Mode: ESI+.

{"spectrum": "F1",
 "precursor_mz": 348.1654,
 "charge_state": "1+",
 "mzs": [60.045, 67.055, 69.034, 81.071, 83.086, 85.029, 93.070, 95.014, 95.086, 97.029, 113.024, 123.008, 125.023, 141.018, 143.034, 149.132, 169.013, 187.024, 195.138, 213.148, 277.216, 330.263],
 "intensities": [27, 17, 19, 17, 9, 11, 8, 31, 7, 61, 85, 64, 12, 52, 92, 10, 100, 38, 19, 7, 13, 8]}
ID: Ion formula C15H26NO8+; adduct and structure open. Energy setting: 27.5.
Peaks: 67.055 = C5H7+ | 69.034 = C4H5O+ | 81.071 = C6H9+ | 83.086 = C6H11+ | 85.029 = C4H5O2+ | 93.070 = C7H9+ | 95.014 = C5H3O2+ | 95.086 = C7H11+ | 97.029 = C5H5O2+ | 113.024 = C5H5O3+ | 125.023 = C6H5O3+ | 141.018 = C6H5O4+ | 143.034 = C6H7O4+ | 149.132 = C11H17+ loss of C4H9NO8 | 169.013 = C7H5O5+ loss of C8H21NO3 | 187.024 = C7H7O6+ loss of C8H19NO2 | 195.138 = C12H19O2+ loss of C3H7NO6 | 213.148 = C12H21O3+ loss of C3H5NO5

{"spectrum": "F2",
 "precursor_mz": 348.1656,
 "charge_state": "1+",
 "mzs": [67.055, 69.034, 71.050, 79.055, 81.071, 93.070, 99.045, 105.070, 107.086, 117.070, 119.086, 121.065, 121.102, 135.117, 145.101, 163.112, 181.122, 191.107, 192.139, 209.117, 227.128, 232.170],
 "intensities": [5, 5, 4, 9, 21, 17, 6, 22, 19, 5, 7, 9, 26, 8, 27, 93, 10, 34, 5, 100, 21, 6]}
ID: C15H26NO8+; most likely C15H22O8 as [M+NH4]+. No structure assigned. Energy setting: 27.5.
Peaks: 67.055 = C5H7+ | 69.034 = C4H5O+ | 71.050 = C4H7O+ | 79.055 = C6H7+ | 81.071 = C6H9+ | 93.070 = C7H9+ | 99.045 = C5H7O2+ | 105.070 = C8H9+ | 107.086 = C8H11+ | 117.070 = C9H9+ | 119.086 = C9H11+ | 121.065 = C8H9O+ | 121.102 = C9H13+ | 135.117 = C10H15+ | 145.101 = C11H13+ | 163.112 = C11H15O+ loss of C4H11NO7 | 181.122 = C11H17O2+ loss of C4H9NO6 | 191.107 = C12H15O2+ loss of C3H11NO6 | 192.139 = C12H18NO+ loss of C3H8O7 | 209.117 = C12H17O3+ loss of C3H9NO5 | 227.128 = C12H19O4+ loss of C3H7NO4

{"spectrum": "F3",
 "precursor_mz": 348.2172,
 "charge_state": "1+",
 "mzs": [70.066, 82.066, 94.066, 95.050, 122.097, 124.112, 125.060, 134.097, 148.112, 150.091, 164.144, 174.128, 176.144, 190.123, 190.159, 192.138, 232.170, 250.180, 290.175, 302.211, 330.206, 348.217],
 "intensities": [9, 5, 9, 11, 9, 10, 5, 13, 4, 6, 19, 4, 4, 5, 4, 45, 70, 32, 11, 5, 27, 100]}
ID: C20H30NO4+; most likely C20H29NO4 as [M+H]+. No structure assigned. Energy setting: 27.5.
Peaks: 70.066 = C4H8N+ | 82.066 = C5H8N+ | 94.066 = C6H8N+ | 95.050 = C6H7O+ | 122.097 = C8H12N+ | 124.112 = C8H14N+ | 125.060 = C7H9O2+ | 134.097 = C9H12N+ | 148.112 = C10H14N+ | 150.091 = C9H12NO+ loss of C11H18O3 | 164.144 = C11H18N+ loss of C9H12O4 | 174.128 = C12H16N+ loss of C8H14O4 | 176.144 = C12H18N+ loss of C8H12O4 | 190.123 = C12H16NO+ loss of C8H14O3 | 190.159 = C13H20N+ loss of C7H10O4 | 192.138 = C12H18NO+ loss of C8H12O3 | 232.170 = C15H22NO+ loss of C5H8O3 | 250.180 = C15H24NO2+ loss of C5H6O2 | 290.175 = C17H24NO3+ loss of C3H6O | 302.211 = C19H28NO2+ loss of CH2O2 | 330.206 = C20H28NO3+ loss of H2O | 348.217 = C20H30NO4+ precursor

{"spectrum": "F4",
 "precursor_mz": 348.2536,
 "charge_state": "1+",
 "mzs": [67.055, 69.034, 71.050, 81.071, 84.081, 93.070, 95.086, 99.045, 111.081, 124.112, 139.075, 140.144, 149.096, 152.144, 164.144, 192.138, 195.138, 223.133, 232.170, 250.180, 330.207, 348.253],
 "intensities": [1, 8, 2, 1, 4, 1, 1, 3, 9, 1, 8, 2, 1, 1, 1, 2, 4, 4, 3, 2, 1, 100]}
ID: Ion formula C21H34NO3+; adduct and structure open. Energy setting: 27.5.
Peaks: 67.055 = C5H7+ | 69.034 = C4H5O+ | 71.050 = C4H7O+ | 81.071 = C6H9+ | 84.081 = C5H10N+ | 93.070 = C7H9+ | 95.086 = C7H11+ | 99.045 = C5H7O2+ | 111.081 = C7H11O+ | 124.112 = C8H14N+ | 139.075 = C8H11O2+ | 140.144 = C9H18N+ | 149.096 = C10H13O+ loss of C11H21NO2 | 152.144 = C10H18N+ loss of C11H16O3 | 164.144 = C11H18N+ loss of C10H16O3 | 192.138 = C12H18NO+ loss of C9H16O2 | 195.138 = C12H19O2+ loss of C9H15NO | 223.133 = C13H19O3+ loss of C8H15N | 232.170 = C15H22NO+ loss of C6H12O2 | 250.180 = C15H24NO2+ loss of C6H10O | 348.253 = C21H34NO3+ precursor

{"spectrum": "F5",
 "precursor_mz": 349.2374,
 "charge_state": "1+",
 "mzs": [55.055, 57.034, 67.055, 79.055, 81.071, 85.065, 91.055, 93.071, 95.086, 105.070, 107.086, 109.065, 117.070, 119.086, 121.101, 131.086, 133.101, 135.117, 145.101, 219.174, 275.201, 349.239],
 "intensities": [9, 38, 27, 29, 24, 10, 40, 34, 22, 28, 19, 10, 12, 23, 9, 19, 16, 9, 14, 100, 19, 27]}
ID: Ion formula C21H33O4+; adduct and structure open. Energy setting: 27.5.
Peaks: 55.055 = C4H7+ | 57.034 = C3H5O+ | 67.055 = C5H7+ | 79.055 = C6H7+ | 81.071 = C6H9+ | 85.065 = C5H9O+ | 91.055 = C7H7+ | 93.071 = C7H9+ | 95.086 = C7H11+ | 105.070 = C8H9+ | 107.086 = C8H11+ | 109.065 = C7H9O+ | 117.070 = C9H9+ | 119.086 = C9H11+ | 121.101 = C9H13+ | 131.086 = C10H11+ | 133.101 = C10H13+ | 135.117 = C10H15+ | 145.101 = C11H13+ | 219.174 = C15H23O+ loss of C6H10O3 | 275.201 = C18H27O2+ loss of C3H6O2 | 349.239 = C21H33O4+ precursor

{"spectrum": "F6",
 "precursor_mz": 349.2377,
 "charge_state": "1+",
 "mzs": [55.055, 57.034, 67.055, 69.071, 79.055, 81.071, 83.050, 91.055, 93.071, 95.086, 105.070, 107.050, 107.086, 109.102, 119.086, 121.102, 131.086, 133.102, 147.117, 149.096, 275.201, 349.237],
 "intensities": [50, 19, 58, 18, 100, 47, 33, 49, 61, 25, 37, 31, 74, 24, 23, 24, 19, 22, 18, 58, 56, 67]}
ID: Ion formula C21H33O4+; adduct and structure open. Energy setting: 27.5.
Peaks: 55.055 = C4H7+ | 57.034 = C3H5O+ | 67.055 = C5H7+ | 69.071 = C5H9+ | 79.055 = C6H7+ | 81.071 = C6H9+ | 83.050 = C5H7O+ | 91.055 = C7H7+ | 93.071 = C7H9+ | 95.086 = C7H11+ | 105.070 = C8H9+ | 107.050 = C7H7O+ | 107.086 = C8H11+ | 109.102 = C8H13+ | 119.086 = C9H11+ | 121.102 = C9H13+ | 131.086 = C10H11+ | 133.102 = C10H13+ | 147.117 = C11H15+ | 149.096 = C10H13O+ | 275.201 = C18H27O2+ loss of C3H6O2 | 349.237 = C21H33O4+ precursor
Candidates for C21H34O5 [M+H-H2O]+, with the chance of each: CCC=CCC1C(=O)C=CC1CCCCCCCC(=O)OCC(O)CO (0.38) | none of these (0.62)

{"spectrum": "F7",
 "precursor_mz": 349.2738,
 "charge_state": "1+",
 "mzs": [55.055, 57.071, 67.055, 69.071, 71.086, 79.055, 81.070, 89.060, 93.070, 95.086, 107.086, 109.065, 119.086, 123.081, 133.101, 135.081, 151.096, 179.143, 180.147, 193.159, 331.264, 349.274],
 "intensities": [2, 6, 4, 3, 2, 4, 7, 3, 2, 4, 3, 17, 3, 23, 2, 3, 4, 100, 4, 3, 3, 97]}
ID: Ion formula C22H37O3+; adduct and structure open. Likely class: Fatty Acyls. Energy setting: 27.5.
Peaks: 57.071 = C4H9+ | 81.070 = C6H9+ | 95.086 = C7H11+ | 109.065 = C7H9O+ | 123.081 = C8H11O+ | 179.143 = C12H19O+ loss of C10H18O2 | 349.274 = C22H37O3+ precursor

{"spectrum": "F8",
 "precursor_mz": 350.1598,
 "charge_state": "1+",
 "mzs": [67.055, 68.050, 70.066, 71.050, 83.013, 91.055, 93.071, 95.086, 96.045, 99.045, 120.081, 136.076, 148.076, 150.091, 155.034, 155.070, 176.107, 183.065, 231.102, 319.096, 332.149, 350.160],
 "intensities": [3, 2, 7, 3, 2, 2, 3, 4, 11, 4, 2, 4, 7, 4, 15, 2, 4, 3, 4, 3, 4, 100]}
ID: C18H24NO6+; most likely C18H23NO6 as [M+H]+. No structure assigned. Energy setting: 27.5.
Peaks: 67.055 = C5H7+ | 68.050 = C4H6N+ | 70.066 = C4H8N+ | 71.050 = C4H7O+ | 83.013 = C4H3O2+ | 91.055 = C7H7+ | 93.071 = C7H9+ | 95.086 = C7H11+ | 96.045 = C5H6NO+ | 99.045 = C5H7O2+ | 120.081 = C8H10N+ | 136.076 = C8H10NO+ | 148.076 = C9H10NO+ | 150.091 = C9H12NO+ | 155.034 = C7H7O4+ loss of C11H17NO2 | 155.070 = C8H11O3+ loss of C10H13NO3 | 176.107 = C11H14NO+ loss of C7H10O5 | 183.065 = C9H11O4+ loss of C9H13NO2 | 231.102 = C14H15O3+ loss of C4H9NO3 | 332.149 = C18H22NO5+ loss of H2O | 350.160 = C18H24NO6+ precursor
Candidates for C18H23NO6 [M+H]+, with the chance of each: COC1=C(C)C(=O)OC1=C1OC23CC[N+]4([O-])CCCC(O2)C4C3C1C (in silico) (0.11) | COC1=C(C)C(=O)OC12C(=O)C(C)C1C(O)CCCN3C(=O)CCC132 (in silico) (0.04) | none of these (0.85)

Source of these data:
Organism listed for the study: Stemona japonica
Mass spectrometer: Q Exactive
Study: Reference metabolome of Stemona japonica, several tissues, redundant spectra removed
